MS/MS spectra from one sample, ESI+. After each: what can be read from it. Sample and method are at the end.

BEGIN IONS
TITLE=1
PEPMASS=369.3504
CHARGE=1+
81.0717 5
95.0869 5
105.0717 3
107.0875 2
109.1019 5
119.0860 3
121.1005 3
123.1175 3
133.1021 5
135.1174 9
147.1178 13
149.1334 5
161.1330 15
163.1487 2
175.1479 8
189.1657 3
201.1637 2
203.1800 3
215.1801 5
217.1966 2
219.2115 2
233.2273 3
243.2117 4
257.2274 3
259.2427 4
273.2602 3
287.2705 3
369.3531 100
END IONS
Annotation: Composition C27H45+; not identified further. Confidence 1.00. Elutes at 10.5 min.
Assigned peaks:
  369.3531 C27H45+ (precursor)
  259.2427 C19H31+ loss of C8H14
  257.2274 C19H29+ loss of C8H16
  243.2117 C18H27+ loss of C9H18
  233.2273 C17H29+ loss of C10H16
  219.2115 C16H27+ loss of C11H18
  215.1801 C16H23+ loss of C11H22
  203.1800 C15H23+ loss of C12H22
  201.1637 C15H21+ loss of C12H24
  175.1479 C13H19+ loss of C14H26
  163.1487 C12H19+
  161.1330 C12H17+
  135.1174 C10H15+
  123.1175 C9H15+
  121.1005 C9H13+
  119.0860 C9H11+
  109.1019 C8H13+

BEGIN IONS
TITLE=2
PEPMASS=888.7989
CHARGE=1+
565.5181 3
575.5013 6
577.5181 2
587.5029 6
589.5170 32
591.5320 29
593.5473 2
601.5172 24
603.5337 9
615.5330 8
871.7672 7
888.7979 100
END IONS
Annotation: [M+NH4]+ of TG 53:3, C56H102O6 (rule-based lipid annotation). Sum composition; the individual chains are not resolved. Elutes at 10.5 min.
Assigned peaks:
  888.7979 C56H106NO6+ (precursor)
  615.5330 C40H71O4+
  603.5337 C39H71O4+
  601.5172 C39H69O4+
  593.5473 C38H73O4+
  591.5320 C38H71O4+
  589.5170 C38H69O4+
  587.5029 C38H67O4+
  577.5181 C37H69O4+
  575.5013 C37H67O4+
  565.5181 C36H69O4+

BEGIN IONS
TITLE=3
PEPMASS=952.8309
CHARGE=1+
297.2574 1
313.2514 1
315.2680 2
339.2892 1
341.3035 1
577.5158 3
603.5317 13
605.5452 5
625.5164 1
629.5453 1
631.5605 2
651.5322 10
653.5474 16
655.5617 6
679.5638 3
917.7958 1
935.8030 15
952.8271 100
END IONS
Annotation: [M+NH4]+ of TG 58:6, C61H106O6 (rule-based lipid annotation). Sum composition; the individual chains are not resolved. Elutes at 10.5 min.
Assigned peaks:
  952.8271 C61H110NO6+ (precursor)
  935.8030 C61H107O6+ loss of NH3
  917.7958 C61H105O5+ loss of H2O + NH3
  679.5638 C45H75O4+
  653.5474 C43H73O4+
  651.5322 C43H71O4+
  625.5164 C41H69O4+
  603.5317 C39H71O4+
  577.5158 C37H69O4+
  341.3035 C21H41O3+
  339.2892 C21H39O3+
  315.2680 C22H35O+
  313.2514 C22H33O+
  297.2574 C22H33+

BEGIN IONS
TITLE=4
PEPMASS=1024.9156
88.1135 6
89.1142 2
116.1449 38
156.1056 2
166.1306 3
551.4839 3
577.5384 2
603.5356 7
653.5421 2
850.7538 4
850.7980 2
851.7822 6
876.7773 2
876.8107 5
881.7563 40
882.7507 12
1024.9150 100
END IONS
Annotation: Unassigned. Elutes at 10.5 min.

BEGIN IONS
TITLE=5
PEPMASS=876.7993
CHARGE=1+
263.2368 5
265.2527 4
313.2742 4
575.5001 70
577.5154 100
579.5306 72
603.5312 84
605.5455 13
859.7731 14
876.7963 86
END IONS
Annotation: Lipid: TG 52:2 (C55H102O6, [M+NH4]+). Only the total of carbons and double bonds is known. Elutes at 10.6 min.
Assigned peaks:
  876.7963 C55H106NO6+ (precursor)
  859.7731 C55H103O6+ loss of NH3
  603.5312 C39H71O4+
  577.5154 C37H69O4+
  575.5001 C37H67O4+
  313.2742 C19H37O3+
  265.2527 C18H33O+
  263.2368 C18H31O+

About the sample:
Organism or sample type: Homo sapiens
Sample: method: positive mode; material: postmortem serum; clinical group: control (non-SIDS death)
Data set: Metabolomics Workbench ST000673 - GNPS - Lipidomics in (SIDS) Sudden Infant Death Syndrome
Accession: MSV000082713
